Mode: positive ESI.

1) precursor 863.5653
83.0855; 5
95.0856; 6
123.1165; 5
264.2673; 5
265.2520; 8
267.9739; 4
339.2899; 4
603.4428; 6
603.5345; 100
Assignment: C45H84O13P+; most likely C45H83O13P as [M+H]+. No structure assigned. Likely class: Glycerophospholipids.
Annotated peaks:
m/z 603.5345 C39H71O4+
m/z 339.2899 C21H39O3+
m/z 265.2520 C18H33O+
m/z 123.1165 C9H15+
m/z 95.0856 C7H11+
m/z 83.0855 C6H11+

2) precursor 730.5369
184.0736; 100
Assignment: The ion is C40H77NO8P+. Likely class: Glycerophospholipids.
Annotated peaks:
m/z 184.0736 C5H15NO4P+

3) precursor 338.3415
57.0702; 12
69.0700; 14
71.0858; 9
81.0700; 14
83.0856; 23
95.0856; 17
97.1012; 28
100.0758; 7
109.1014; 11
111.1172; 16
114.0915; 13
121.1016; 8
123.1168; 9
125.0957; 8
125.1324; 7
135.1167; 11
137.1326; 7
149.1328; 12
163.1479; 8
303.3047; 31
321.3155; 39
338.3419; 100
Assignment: FA 22:1 amide, C22H43NO, [M+H]+ (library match). Compound class: fatty acid amide.
Annotated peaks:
m/z 338.3419 precursor
m/z 321.3155 C22H41O+ (loss of NH3)
m/z 303.3047 C22H39+ (loss of H2O + NH3)
m/z 163.1479 C12H19+
m/z 149.1328 C11H17+
m/z 137.1326 C10H17+
m/z 135.1167 C10H15+
m/z 125.1324 C9H17+
m/z 125.0957 C8H13O+
m/z 123.1168 C9H15+
m/z 121.1016 C9H13+
m/z 114.0915 C6H12NO+
m/z 111.1172 C8H15+
m/z 109.1014 C8H13+
m/z 100.0758 C5H10NO+
m/z 97.1012 C7H13+
m/z 95.0856 C7H11+
m/z 83.0856 C6H11+
m/z 81.0700 C6H9+
m/z 71.0858 C5H11+
m/z 69.0700 C5H9+
m/z 57.0702 C4H9+

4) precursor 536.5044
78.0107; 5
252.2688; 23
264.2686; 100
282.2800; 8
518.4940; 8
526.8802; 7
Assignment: Level 3: Cer 18:1;O2/16:1 | C34H65NO3 | [M+H]+.
Annotated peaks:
m/z 518.4940 C34H64NO2+ (loss of H2O)
m/z 282.2800 C18H36NO+
m/z 264.2686 C18H34N+
m/z 252.2688 C17H34N+

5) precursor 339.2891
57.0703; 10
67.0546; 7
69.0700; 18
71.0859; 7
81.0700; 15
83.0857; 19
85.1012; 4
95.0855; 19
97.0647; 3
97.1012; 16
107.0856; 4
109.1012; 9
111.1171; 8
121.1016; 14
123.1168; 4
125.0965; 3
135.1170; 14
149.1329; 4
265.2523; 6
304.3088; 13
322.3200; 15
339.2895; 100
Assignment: The ion is C21H39O3+. Likely class: Glycerolipids. May be an in-source fragment.
Annotated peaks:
m/z 339.2895 precursor
m/z 265.2523 C18H33O+ (loss of C3H6O2)
m/z 149.1329 C11H17+
m/z 135.1170 C10H15+
m/z 125.0965 C8H13O+
m/z 123.1168 C9H15+
m/z 121.1016 C9H13+
m/z 111.1171 C8H15+
m/z 109.1012 C8H13+
m/z 107.0856 C8H11+
m/z 97.1012 C7H13+
m/z 97.0647 C6H9O+
m/z 95.0855 C7H11+
m/z 85.1012 C6H13+
m/z 83.0857 C6H11+
m/z 81.0700 C6H9+
m/z 71.0859 C5H11+
m/z 69.0700 C5H9+
m/z 67.0546 C5H7+
m/z 57.0703 C4H9+

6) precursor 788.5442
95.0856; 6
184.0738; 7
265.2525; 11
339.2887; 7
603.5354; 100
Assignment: Lipid: PS 36:2 (C42H78NO10P, [M+H]+).
Annotated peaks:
m/z 603.5354 C39H71O4+
m/z 339.2887 C21H39O3+
m/z 265.2525 C18H33O+
m/z 95.0856 C7H11+

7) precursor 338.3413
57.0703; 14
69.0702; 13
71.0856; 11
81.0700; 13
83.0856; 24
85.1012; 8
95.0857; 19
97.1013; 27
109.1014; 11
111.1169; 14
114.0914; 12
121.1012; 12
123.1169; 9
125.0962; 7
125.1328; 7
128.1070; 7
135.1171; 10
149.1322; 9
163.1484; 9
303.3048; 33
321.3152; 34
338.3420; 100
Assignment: C22H43NO, seen as [M+H]+: FA 22:1 amide. Double-bond position and branching are not determined. Class: fatty acid amide.
Annotated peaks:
m/z 338.3420 precursor
m/z 321.3152 C22H41O+ (loss of NH3)
m/z 303.3048 C22H39+ (loss of H2O + NH3)
m/z 163.1484 C12H19+
m/z 149.1322 C11H17+
m/z 135.1171 C10H15+
m/z 128.1070 C7H14NO+
m/z 125.1328 C9H17+
m/z 125.0962 C8H13O+
m/z 123.1169 C9H15+
m/z 121.1012 C9H13+
m/z 114.0914 C6H12NO+
m/z 111.1169 C8H15+
m/z 109.1014 C8H13+
m/z 97.1013 C7H13+
m/z 95.0857 C7H11+
m/z 85.1012 C6H13+
m/z 83.0856 C6H11+
m/z 81.0700 C6H9+
m/z 71.0856 C5H11+
m/z 69.0702 C5H9+
m/z 57.0703 C4H9+

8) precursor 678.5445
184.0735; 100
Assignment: ether phosphatidylcholine; PC O-29:0; C37H76NO7P; [M+H]+.
Annotated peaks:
m/z 184.0735 C5H15NO4P+

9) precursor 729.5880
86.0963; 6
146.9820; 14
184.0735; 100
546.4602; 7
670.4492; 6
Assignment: [M+H]+ of SM 36:2;O2, C41H81N2O6P.
Annotated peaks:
m/z 184.0735 C5H15NO4P+
m/z 86.0963 C5H12N+

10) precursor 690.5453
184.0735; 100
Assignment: [M+H]+ of PC O-30:1, C38H76NO7P (rule-based lipid annotation).
Annotated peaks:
m/z 184.0735 C5H15NO4P+

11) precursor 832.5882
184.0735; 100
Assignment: Lipid: PC 40:7 (C48H82NO8P, [M+H]+).
Annotated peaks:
m/z 184.0735 C5H15NO4P+

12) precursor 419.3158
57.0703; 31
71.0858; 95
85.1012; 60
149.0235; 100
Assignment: Level 4: C26H42O4 | [M+H]+.
Annotated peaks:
m/z 149.0235 C8H5O3+
m/z 85.1012 C6H13+
m/z 71.0858 C5H11+
m/z 57.0703 C4H9+

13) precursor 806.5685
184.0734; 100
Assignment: [M+H]+ of PC 38:6, C46H80NO8P.
Annotated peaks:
m/z 184.0734 C5H15NO4P+

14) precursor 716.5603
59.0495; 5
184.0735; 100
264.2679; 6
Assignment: Lipid: PC O-32:2 (C40H78NO7P, [M+H]+).
Annotated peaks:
m/z 264.2679 C18H34N+
m/z 184.0735 C5H15NO4P+
m/z 59.0495 C3H7O+

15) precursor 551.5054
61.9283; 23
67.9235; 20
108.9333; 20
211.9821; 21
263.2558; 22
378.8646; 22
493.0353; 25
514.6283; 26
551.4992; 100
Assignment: Unassigned.

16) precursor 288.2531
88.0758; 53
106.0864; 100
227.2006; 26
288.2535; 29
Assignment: [M+H]+ of C16H33NO3: Lauryl diethanolamide, CCCCCCCCCCCC(=O)N(CCO)CCO, or an isomer much like it. Likely class: Fatty Acyls.
Annotated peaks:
m/z 288.2535 precursor
m/z 227.2006 C14H27O2+ (loss of C2H7NO)
m/z 106.0864 C4H12NO2+
m/z 88.0758 C4H10NO+
Structure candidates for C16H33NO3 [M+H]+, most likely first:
Lauryl diethanolamide, CCCCCCCCCCCC(=O)N(CCO)CCO: 0.16
something else: 0.84

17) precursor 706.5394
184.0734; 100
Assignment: [M+H]+ of PC 30:0, C38H76NO8P.
Annotated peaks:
m/z 184.0734 C5H15NO4P+

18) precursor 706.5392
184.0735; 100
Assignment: [M+H]+ of PC 30:0, C38H76NO8P.
Annotated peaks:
m/z 184.0735 C5H15NO4P+

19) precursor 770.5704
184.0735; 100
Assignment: Tentative composition C43H81NO8P+.
Annotated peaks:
m/z 184.0735 C5H15NO4P+

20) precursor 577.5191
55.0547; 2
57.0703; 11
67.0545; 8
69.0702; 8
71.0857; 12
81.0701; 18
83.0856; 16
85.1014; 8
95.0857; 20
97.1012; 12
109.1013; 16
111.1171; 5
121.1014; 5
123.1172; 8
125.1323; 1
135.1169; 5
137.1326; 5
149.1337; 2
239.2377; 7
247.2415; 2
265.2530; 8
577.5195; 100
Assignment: The ion is C37H69O4+. Likely class: Glycerolipids.
Annotated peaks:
m/z 577.5195 precursor
m/z 265.2530 C18H33O+
m/z 247.2415 C18H31+
m/z 239.2377 C16H31O+
m/z 137.1326 C10H17+
m/z 135.1169 C10H15+
m/z 125.1323 C9H17+
m/z 123.1172 C9H15+
m/z 121.1014 C9H13+
m/z 111.1171 C8H15+
m/z 109.1013 C8H13+
m/z 97.1012 C7H13+
m/z 95.0857 C7H11+
m/z 85.1014 C6H13+
m/z 83.0856 C6H11+
m/z 81.0701 C6H9+
m/z 71.0857 C5H11+
m/z 69.0702 C5H9+
m/z 67.0545 C5H7+
m/z 57.0703 C4H9+
m/z 55.0547 C4H7+

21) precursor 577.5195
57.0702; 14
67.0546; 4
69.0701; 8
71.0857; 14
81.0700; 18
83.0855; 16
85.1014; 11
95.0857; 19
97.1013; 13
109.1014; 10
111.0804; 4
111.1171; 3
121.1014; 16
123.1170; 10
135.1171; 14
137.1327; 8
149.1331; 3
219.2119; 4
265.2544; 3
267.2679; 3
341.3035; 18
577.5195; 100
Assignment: C37H69O4+; most likely C37H70O5 as [M+H-H2O]+. No structure assigned. Likely class: Glycerolipids.
Annotated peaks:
m/z 577.5195 precursor
m/z 267.2679 C18H35O+
m/z 219.2119 C16H27+
m/z 149.1331 C11H17+
m/z 137.1327 C10H17+
m/z 135.1171 C10H15+
m/z 123.1170 C9H15+
m/z 121.1014 C9H13+
m/z 111.1171 C8H15+
m/z 111.0804 C7H11O+
m/z 109.1014 C8H13+
m/z 97.1013 C7H13+
m/z 95.0857 C7H11+
m/z 85.1014 C6H13+
m/z 83.0855 C6H11+
m/z 81.0700 C6H9+
m/z 71.0857 C5H11+
m/z 69.0701 C5H9+
m/z 67.0546 C5H7+
m/z 57.0702 C4H9+

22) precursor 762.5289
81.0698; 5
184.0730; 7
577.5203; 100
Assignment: Fragments are those of a phosphatidylserine. Mass fits PS 34:1, C40H76NO10P, as [M+H]+.
Annotated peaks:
m/z 577.5203 C37H69O4+
m/z 81.0698 C6H9+

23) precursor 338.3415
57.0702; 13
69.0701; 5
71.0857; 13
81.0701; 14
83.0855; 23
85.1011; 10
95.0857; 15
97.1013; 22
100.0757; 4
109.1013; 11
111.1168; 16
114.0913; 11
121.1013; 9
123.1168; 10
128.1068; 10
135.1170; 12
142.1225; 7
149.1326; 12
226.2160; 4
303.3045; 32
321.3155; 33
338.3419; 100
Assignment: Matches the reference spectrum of FA 22:1 amide: C22H43NO, ion [M+H]+. Class: fatty acid amide.
Annotated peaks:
m/z 338.3419 precursor
m/z 321.3155 C22H41O+ (loss of NH3)
m/z 303.3045 C22H39+ (loss of H2O + NH3)
m/z 226.2160 C14H28NO+
m/z 149.1326 C11H17+
m/z 142.1225 C8H16NO+
m/z 135.1170 C10H15+
m/z 128.1068 C7H14NO+
m/z 123.1168 C9H15+
m/z 121.1013 C9H13+
m/z 114.0913 C6H12NO+
m/z 111.1168 C8H15+
m/z 109.1013 C8H13+
m/z 100.0757 C5H10NO+
m/z 97.1013 C7H13+
m/z 95.0857 C7H11+
m/z 85.1011 C6H13+
m/z 83.0855 C6H11+
m/z 81.0701 C6H9+
m/z 71.0857 C5H11+
m/z 69.0701 C5H9+
m/z 57.0702 C4H9+

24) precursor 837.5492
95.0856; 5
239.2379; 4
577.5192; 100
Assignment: C43H82O13P+; most likely C43H81O13P as [M+H]+. No structure assigned. Likely class: Glycerophospholipids.
Annotated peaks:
m/z 577.5192 C37H69O4+
m/z 239.2379 C16H31O+
m/z 95.0856 C7H11+

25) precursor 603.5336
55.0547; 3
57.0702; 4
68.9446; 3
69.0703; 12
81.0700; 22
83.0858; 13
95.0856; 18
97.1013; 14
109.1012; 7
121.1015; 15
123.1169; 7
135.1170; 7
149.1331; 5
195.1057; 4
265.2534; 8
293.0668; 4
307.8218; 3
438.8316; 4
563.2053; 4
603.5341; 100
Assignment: The ion is C39H71O4+. Likely class: Glycerolipids.
Annotated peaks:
m/z 603.5341 precursor
m/z 265.2534 C18H33O+
m/z 149.1331 C11H17+
m/z 135.1170 C10H15+
m/z 123.1169 C9H15+
m/z 121.1015 C9H13+
m/z 109.1012 C8H13+
m/z 97.1013 C7H13+
m/z 95.0856 C7H11+
m/z 83.0858 C6H11+
m/z 81.0700 C6H9+
m/z 69.0703 C5H9+
m/z 57.0702 C4H9+
m/z 55.0547 C4H7+

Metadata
Organism: Homo sapiens
Acquired on: Thermo Q Exactive Orbitrap
Preparation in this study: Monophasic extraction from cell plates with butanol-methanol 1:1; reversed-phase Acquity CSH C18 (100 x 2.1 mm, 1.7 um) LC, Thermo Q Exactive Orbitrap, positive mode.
Sample metadata: extract: butanol-methanol 1:1; strain: 22Rv1; material: prostate cancer cells; genotype: wild type control; chromatography: Reversed phase; Acquity CSH C18 (100 x 2.1mm, 1.7um)
Title: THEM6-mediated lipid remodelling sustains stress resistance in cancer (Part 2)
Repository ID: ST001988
